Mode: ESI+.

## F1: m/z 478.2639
67.0546/18[C5H7+] 69.0702/15[C5H9+] 79.0544/22[C6H7+] 81.0700/50[C6H9+] 83.0854/10[C6H11+] 86.0965/15 89.0597/22[C4H9O2+] 91.0540/11[C7H7+] 93.0699/33[C7H9+] 95.0855/42[C7H11+] 105.0698/28[C8H9+] 107.0854/37[C8H11+] 109.1011/21[C8H13+] 119.0855/34[C9H11+] 121.1010/35[C9H13+] 123.1168/13[C9H15+] 131.0855/20[C10H11+] 133.0863/10 133.1012/35 135.1168/19[C10H15+] 145.1012/17[C11H13+] 147.1165/13[C11H15+] 149.0962/18[C10H13O+] 157.1009/12[C12H13+] 159.1171/26[C12H15+] 161.1325/79[C12H17+] 173.1318/11[C13H17+] 175.1117/12[C12H15O+] 175.1479/25[C13H19+] 185.1326/30[C14H17+] 203.1431/51[C14H19O+] 219.1378/11[C14H19O2+] 221.1538/100[C14H21O2+] 281.1744/22[C16H25O4+] 341.1953/14[C18H29O6+] 431.1796/15
ID: Ion C22H40NO10+, likely [M+NH4]+ of C22H36O10; structure open. (p = 0.98). Observed at 5.0 min.

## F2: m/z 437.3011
67.0545/14[C5H7+] 69.0701/7[C5H9+] 70.0654/72[C4H8N+] 71.0857/5[C5H11+] 79.0544/4[C6H7+] 81.0700/18[C6H9+] 93.0700/6[C7H9+] 95.0854/12[C7H11+] 107.0853/7[C8H11+] 109.1011/9[C8H13+] 112.0756/49[C6H10NO+] 119.0855/7[C9H11+] 121.1011/8[C9H13+] 123.0550/4[C6H7N2O+] 123.1168/7[C9H15+] 129.1021/22[C6H13N2O+] 133.1010/6 141.0657/100[C6H9N2O2+] 147.0802/11[C10H11O+] 147.1137/7[C6H15N2O2+] 151.0753/7[C9H11O2+] 157.1016/5[C12H13+] 159.1167/4[C12H15+] 161.1328/6[C12H17+] 163.0753/7[C10H11O2+] 175.0754/8[C11H11O2+] 175.1115/9[C12H15O+] 245.1896/11[C17H25O+] 255.1735/7 271.1898/4[C15H27O4+] 273.1847/10[C18H25O2+] 342.2431/7[C22H32NO2+] 401.2787/32[C24H37N2O3+] 402.2818/5 419.2894/34[C24H39N2O4+] 437.3006/88[precursor]
ID: Best ion formula, uncertain: C24H41N2O5+. (p = 0.64). Observed at 5.0 min.

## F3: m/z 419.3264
67.0545/2[C5H7+] 69.0701/2[C5H9+] 70.0654/1[C4H8N+] 79.0543/1[C6H7+] 80.0496/18[C5H6N+] 81.0700/3[C6H9+] 83.0856/1[C6H11+] 85.0648/1[C5H9O+] 86.0965/10[C5H12N+] 93.0699/2[C7H9+] 95.0854/3[C7H11+] 105.0699/1[C8H9+] 107.0855/3[C8H11+] 109.1012/2[C8H13+] 119.0855/2[C9H11+] 121.1012/3[C9H13+] 123.1168/1[C9H15+] 132.1018/5[C6H14NO2+] 133.1011/2 135.1166/1[C10H15+] 146.1068/2 149.1326/1[C11H17+] 151.1118/1[C10H15O+] 159.1169/1[C12H15+] 161.1326/2[C12H17+] 175.1478/1[C13H19+] 203.1430/1[C14H19O+] 221.1538/3[C14H21O2+] 287.2475/1[C19H31N2+] 288.2315/4[C19H30NO+] 305.2578/4[C19H33N2O+] 306.2417/21[C19H32NO2+] 307.2450/2 373.3207/1[C24H41N2O+] 383.3342/1 419.3269/100[precursor]
ID: Best ion formula, uncertain: C25H43N2O3+. (p = 0.87). Observed at 5.1 min.

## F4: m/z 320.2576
55.0547/1 57.0703/1[C4H9+] 67.0545/1[C5H7+] 69.0702/2[C5H9+] 71.0858/1 80.0496/25[C5H6N+] 81.0700/3[C6H9+] 83.0856/1[C6H11+] 93.0698/1 95.0854/1[C7H11+] 97.1011/1 107.0855/1 109.1012/1 121.1011/1 123.1167/4[C9H15+] 171.1379/3[C10H19O2+] 183.1382/1 261.1454/1 320.2580/100[precursor]
ID: The ion is C20H34NO2+. (p = 1.00). Observed at 5.1 min.

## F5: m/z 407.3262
67.0546/5[C5H7+] 70.0654/6[C4H8N+] 72.0446/5[C3H6NO+] 72.0810/21[C4H10N+] 81.0700/8[C6H9+] 93.0698/5[C7H9+] 95.0855/8[C7H11+] 107.0855/5[C8H11+] 109.1011/5[C8H13+] 114.0913/100[C6H12NO+] 115.0866/11[C5H11N2O+] 119.0854/6[C9H11+] 121.1012/6[C9H13+] 131.1179/63[C6H15N2O+] 133.1011/6 135.1167/4[C10H15+] 141.1021/4 147.0804/6[C10H11O+] 147.1169/5[C11H15+] 149.1325/4[C11H17+] 157.0971/12[C7H13N2O2+] 161.1324/5[C12H17+] 215.1790/4 231.2106/5[C17H27+] 259.2053/20[C18H27O+] 309.2563/5[C23H33+] 327.2679/8[C23H35O+] 330.2793/4[C22H36NO+] 337.2519/5 348.2895/13[C22H38NO2+] 355.2634/14 365.3163/8[C22H41N2O2+] 373.2739/16 389.3159/7[C24H41N2O2+] 391.2848/5 407.3270/9[precursor]
ID: Ion C24H43N2O3+, likely [M+H]+ of C24H42N2O3; structure open. (p = 0.71). Observed at 5.2 min.

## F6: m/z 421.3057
67.0546/19[C5H7+] 69.0702/8[C5H9+] 72.0810/15[C4H10N+] 81.0700/22[C6H9+] 93.0699/6[C7H9+] 95.0855/15[C7H11+] 107.0854/5[C8H11+] 109.1012/11[C8H13+] 114.0913/49[C6H12NO+] 123.1168/8[C9H15+] 129.0698/6[C10H9+] 131.1179/30[C6H15N2O+] 133.1010/5 135.0804/5[C9H11O+] 147.0804/21[C10H11O+] 151.0755/12[C9H11O2+] 157.1005/7[C12H13+] 161.0960/7[C11H13O+] 163.0753/15[C10H11O2+] 171.1167/7[C13H15+] 175.0753/21[C11H11O2+] 175.1115/8[C12H15O+] 185.0959/6[C13H13O+] 203.1062/5[C13H15O2+] 223.1690/5[C14H23O2+] 227.1798/8[C17H23+] 245.1898/16[C17H25O+] 255.1743/13 273.1845/22[C18H25O2+] 344.2582/16[C22H34NO2+] 361.2845/8[C22H37N2O2+] 367.2993/6 392.1495/11 393.1437/18 403.2954/100[C24H39N2O3+] 404.2985/11
ID: Ion C24H41N2O4+, likely [M+H]+ of C24H40N2O4; structure open. (p = 0.82). Observed at 5.3 min.

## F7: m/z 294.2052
57.0703/4 67.0546/8[C5H7+] 69.0701/6[C5H9+] 71.0858/16[C5H11+] 79.0544/6[C6H7+] 81.0700/13[C6H9+] 83.0856/5[C6H11+] 84.9597/21 91.0542/4[C7H7+] 93.0698/8[C7H9+] 95.0855/11[C7H11+] 97.1012/5[C7H13+] 99.0804/15[C6H11O+] 102.9702/4 105.0699/5[C8H9+] 107.0855/8[C8H11+] 109.1012/6[C8H13+] 119.0855/5[C9H11+] 120.0808/7[C8H10N+] 121.0842/6 121.1012/6[C9H13+] 123.0440/86[C7H7O2+] 125.0962/4 133.1012/6 135.1168/7[C10H15+] 145.1010/4[C11H13+] 147.1167/4[C11H15+] 151.1118/15[C10H15O+] 161.1325/6[C12H17+] 163.1118/7[C11H15O+] 167.0897/4 172.1696/100[C10H22NO+] 173.1733/4 179.1430/4[C12H19O+] 184.1697/5[C11H22NO+] 277.2158/14
ID: Ion C17H28NO3+, likely [M+H]+ of C17H27NO3; structure open. Likely class: Phenols. (p = 0.96). Observed at 5.3 min.

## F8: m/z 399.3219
67.0546/7[C5H7+] 72.0810/37[C4H10N+] 79.0544/6[C6H7+] 81.0700/16[C6H9+] 91.0542/7[C7H7+] 93.0699/10[C7H9+] 95.0855/12[C7H11+] 105.0699/9[C8H9+] 107.0855/11[C8H11+] 109.1012/12[C8H13+] 114.0914/100[C6H12NO+] 115.0867/14[C5H11N2O+] 117.0698/10[C9H9+] 119.0855/10[C9H11+] 121.1011/12[C9H13+] 131.0856/9[C10H11+] 131.1179/85[C6H15N2O+] 133.1011/9 135.1167/7[C10H15+] 145.1012/9[C11H13+] 147.1169/8[C11H15+] 157.0972/22[C7H13N2O2+] 159.1169/16[C12H15+] 161.1325/14[C12H17+] 177.1271/7[C12H17O+] 201.1638/8[C15H21+] 322.2734/16[C20H36NO2+] 339.3010/8[C20H39N2O2+] 340.2845/24[C20H38NO3+] 357.1474/22 357.3115/16[C20H41N2O3+] 358.1505/35 359.1452/8 381.3117/73[C22H41N2O3+] 382.3157/8 399.3192/26[precursor]
ID: Ion C22H43N2O4+, likely [M+H]+ of C22H42N2O4; structure open. (p = 0.94). Observed at 5.4 min.

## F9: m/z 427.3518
67.0546/11[C5H7+] 69.0702/11[C5H9+] 72.0811/21[C4H10N+] 81.0700/25[C6H9+] 86.0965/27[C5H12N+] 93.0699/11[C7H9+] 95.0855/23[C7H11+] 107.0855/12[C8H11+] 109.1012/13[C8H13+] 111.0804/11[C7H11O+] 114.0914/100[C6H12NO+] 115.0867/10[C5H11N2O+] 119.0857/9[C9H11+] 121.1013/13[C9H13+] 123.1169/8[C9H15+] 131.0855/8[C10H11+] 131.1179/85[C6H15N2O+] 132.1021/18[C6H14NO2+] 133.1011/10 135.1169/11[C10H15+] 145.1015/9[C11H13+] 147.1168/11[C11H15+] 149.0961/28[C10H13O+] 157.0973/15[C7H13N2O2+] 171.1379/9[C10H19O2+] 175.1118/10[C12H15O+] 187.1477/9[C14H19+] 189.1273/13[C13H17O+] 229.1587/11[C16H21O+] 247.1694/11 285.2426/11[C17H33O3+] 350.3055/22[C22H40NO2+] 367.3321/10[C22H43N2O2+] 382.3320/13[C23H44NO3+] 391.3324/8[C24H43N2O2+] 409.3438/64[C24H45N2O3+]
ID: Ion C24H47N2O4+, likely [M+H]+ of C24H46N2O4; structure open. (p = 0.93). Observed at 5.6 min.

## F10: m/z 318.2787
55.0547/1 57.0703/1 67.0545/1 69.0702/1[C5H9+] 71.0494/1 80.0496/26[C5H6N+] 81.0529/1 81.0700/2[C6H9+] 83.0856/2[C6H11+] 95.0855/2[C7H11+] 97.1011/1 109.1012/1[C8H13+] 123.1167/1 163.1480/1 181.1586/2[C12H21O+] 318.2788/100[precursor]
ID: The ion is C21H36NO+. (p = 1.00). Observed at 5.6 min.

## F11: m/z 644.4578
57.0339/7[C3H5O+] 57.0704/4[C4H9+] 59.0496/100[C3H7O+] 67.0544/4 71.0494/5[C4H7O+] 71.0858/6[C5H11+] 73.0287/5[C3H5O2+] 79.0544/3 81.0699/6[C6H9+] 87.0441/44[C4H7O2+] 89.0597/24[C4H9O2+] 91.0544/4[C7H7+] 93.0699/6[C7H9+] 95.0492/6[C6H7O+] 95.0854/7[C7H11+] 105.0697/3 107.0855/4 115.0752/5[C6H11O2+] 117.0695/4 117.0910/30[C6H13O2+] 119.0855/4 121.1014/3 131.0853/5[C10H11+] 133.0859/13 133.1009/3 143.0852/4 145.1014/4[C11H13+] 159.1169/4[C12H15+] 169.1010/4 171.1377/6[C10H19O2+] 175.1328/9[C9H19O3+] 177.1126/4 225.1641/8[C17H21+] 233.1750/3 284.2081/3 447.3463/4
ID: Ion C31H66NO12+, likely [M+NH4]+ of C31H62O12; structure open. (p = 0.93). Observed at 5.9 min.

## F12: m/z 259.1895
55.0547/14[C4H7+] 56.9652/4 57.0703/30[C4H9+] 59.0496/3 67.0544/3 69.0702/5[C5H9+] 71.0858/42[C5H11+] 73.0287/2 81.0700/9[C6H9+] 83.0492/12[C5H7O+] 83.0857/2 85.1012/7[C6H13+] 95.0855/10[C7H11+] 101.0597/92[C5H9O2+] 102.0632/2 111.0440/80[C6H7O2+] 119.0018/2 129.0546/95[C6H9O3+] 139.0516/9 145.0172/2 147.0652/81[C6H11O4+] 148.0683/4 152.0593/8 161.0647/44 163.0276/11 174.0724/13 181.0387/2 183.0777/79 189.0431/8 196.1215/3 199.1692/100[C12H23O2+] 207.0539/16 233.0696/23 238.1324/17 251.0798/12
ID: Ion C14H27O4+, likely [M+H]+ of C14H26O4; structure open. (p = 0.96). Observed at 5.9 min.

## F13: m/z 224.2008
55.0547/3[C4H7+] 56.9651/1 57.0703/12[C4H9+] 67.0546/5[C5H7+] 69.0702/12[C5H9+] 74.0965/2[C4H12N+] 79.0544/3[C6H7+] 81.0336/6[C5H5O+] 81.0701/8[C6H9+] 83.0492/3[C5H7O+] 83.0856/5[C6H11+] 84.0444/1[C4H6NO+] 91.0542/1 93.0699/4[C7H9+] 95.0491/7[C6H7O+] 95.0855/4 98.0601/3[C5H8NO+] 98.9755/1 105.0701/2 107.0855/3 109.0649/2[C7H9O+] 109.1013/6[C8H13+] 113.9636/2 121.1012/2 123.1168/4[C9H15+] 133.1010/3 141.9587/2 151.1118/8[C10H15O+] 155.9748/2 159.9694/2 163.1479/1 168.1384/8[C10H18NO+] 177.9566/1 197.1897/1 200.9731/2 224.2010/100[precursor]
ID: [M+H]+ of C14H25NO. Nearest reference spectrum Pellitorine, CC(C)CNC(=O)C=CC=CCCCCC; the fit is partial, so an isomer is as likely. Observed at 6.0 min.

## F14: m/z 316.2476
55.0547/5[C4H7+] 57.0703/7[C4H9+] 67.0546/7[C5H7+] 69.0702/12[C5H9+] 71.0857/3[C5H11+] 76.0395/100[C2H6NO2+] 79.0545/3[C6H7+] 81.0700/11[C6H9+] 83.0857/13[C6H11+] 84.9596/2 85.1013/2[C6H13+] 93.0698/7[C7H9+] 95.0855/12[C7H11+] 97.0648/4[C6H9O+] 97.1012/11[C7H13+] 107.0855/6[C8H11+] 109.1012/9[C8H13+] 111.0801/3[C7H11O+] 111.1168/3[C8H15+] 121.1011/15[C9H13+] 123.1167/6[C9H15+] 135.1168/11[C10H15+] 149.0597/3 149.1324/5[C11H17+] 205.1951/9[C15H25+] 223.2061/7[C15H27O+] 298.2371/17[C17H32NO3+] 316.2472/2[precursor]
ID: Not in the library, but it fragments like 3-hydroxytetradecanoyl glycine (CCCCCCCCCCCC(O)CC(=O)NCC(=O)O) offset by +14.0157 = +CH2. That gives C17H33NO4 ([M+H]+). Likely change: one more CH2 (methylated form or homolog). Observed at 6.1 min.

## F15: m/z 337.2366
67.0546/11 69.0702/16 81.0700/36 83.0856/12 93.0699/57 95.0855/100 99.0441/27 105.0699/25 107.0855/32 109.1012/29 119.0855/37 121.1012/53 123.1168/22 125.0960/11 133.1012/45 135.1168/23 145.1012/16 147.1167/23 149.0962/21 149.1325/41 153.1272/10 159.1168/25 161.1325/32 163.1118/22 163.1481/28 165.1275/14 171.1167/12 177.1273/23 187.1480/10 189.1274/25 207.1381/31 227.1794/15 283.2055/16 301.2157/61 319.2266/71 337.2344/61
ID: Unknown. Observed at 6.1 min.

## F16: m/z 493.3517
67.0545/3 69.0702/5[C5H9+] 71.0494/4 79.0544/3 81.0700/9[C6H9+] 83.0856/3 89.0597/3 93.0699/6[C7H9+] 95.0855/10[C7H11+] 105.0700/4 107.0855/5[C8H11+] 109.1012/6[C8H13+] 119.0855/5[C9H11+] 121.1011/5[C9H13+] 123.1166/3 133.1012/4 135.1167/4[C10H15+] 137.0960/6[C9H13O+] 147.1168/3 149.0962/6[C10H13O+] 149.1325/4 151.0754/3 161.1325/8[C12H17+] 165.0910/100[C10H13O2+] 166.0944/4 177.0910/6[C11H13O2+] 179.1429/4 191.1066/6[C12H15O2+] 203.1066/16[C13H15O2+] 205.1224/22[C13H17O2+] 217.1225/3 411.3323/4 421.3102/5[C29H41O2+] 439.3206/23[C29H43O3+] 440.3241/3 457.3312/7[C29H45O4+]
ID: The ion is C29H49O6+. Likely class: Prenol lipids. (p = 0.98). Observed at 6.3 min.

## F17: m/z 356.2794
55.0547/14[C4H7+] 57.0703/37[C4H9+] 67.0545/30[C5H7+] 69.0701/33[C5H9+] 71.0858/36[C5H11+] 76.0395/100[C2H6NO2+] 79.0544/28[C6H7+] 81.0700/63[C6H9+] 83.0856/37[C6H11+] 90.0549/16[C3H8NO2+] 93.0698/34[C7H9+] 95.0855/55[C7H11+] 97.1011/37[C7H13+] 98.9753/14 105.0698/11 107.0855/51[C8H11+] 109.1012/34[C8H13+] 111.1168/17[C8H15+] 116.9858/15 119.0855/12 121.1011/55[C9H13+] 123.1167/27[C9H15+] 133.1011/18 134.9964/11 135.1167/26[C10H15+] 141.1273/35[C9H17O+] 147.1168/16 149.1324/15[C11H17+] 161.1324/12 177.1637/52 245.2259/19 253.2524/11 263.2365/20[C18H31O+] 299.2574/65[C18H35O3+] 338.2686/12 356.2796/25[precursor]
ID: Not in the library, but it fragments like FA 18:1 amide of glycine offset by +15.9949 = +O. Ion C20H38NO4+, neutral C20H37NO4. The formula is firmer than the structure. Observed at 6.3 min.

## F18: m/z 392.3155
55.0547/4 57.0703/4 67.0545/4 69.0701/3 71.0858/4 73.0650/4 79.0543/4[C6H7+] 81.0700/8[C6H9+] 83.0492/12 86.0964/100[C5H12N+] 87.0998/2 93.0698/7[C7H9+] 95.0855/7[C7H11+] 99.0803/4 107.0854/6[C8H11+] 109.1012/4[C8H13+] 121.1011/7[C9H13+] 131.0858/2[C10H11+] 132.1018/89[C6H14NO2+] 135.1165/5[C10H15+] 139.1116/18 147.1169/2[C11H15+] 149.0233/15[C8H5O3+] 149.1324/4[C11H17+] 150.0270/2 163.1480/4[C12H19+] 173.1325/2[C13H17+] 177.1635/3[C13H21+] 199.1326/6 229.0748/3 243.2105/6[C18H27+] 261.2207/7[C18H29O+] 333.2029/5 346.3105/6[C23H40NO+] 351.1843/3 392.3187/3[precursor]
ID: Level 3: C24H41NO3 | [M+H]+ | FA 18:3 amide of leucine or isomer. The chain is known only by its carbons and double bonds. Compound class: N-acyl amide. Observed at 6.4 min.

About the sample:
Organism: Homo sapiens
MS platform: Q Exactive
Study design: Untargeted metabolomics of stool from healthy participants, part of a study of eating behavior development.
Sample: extract: ethanol-water (9:1); material: stool; method: C18 RP-UHPLC, Q Exactive, positive mode; clinical group: healthy
Data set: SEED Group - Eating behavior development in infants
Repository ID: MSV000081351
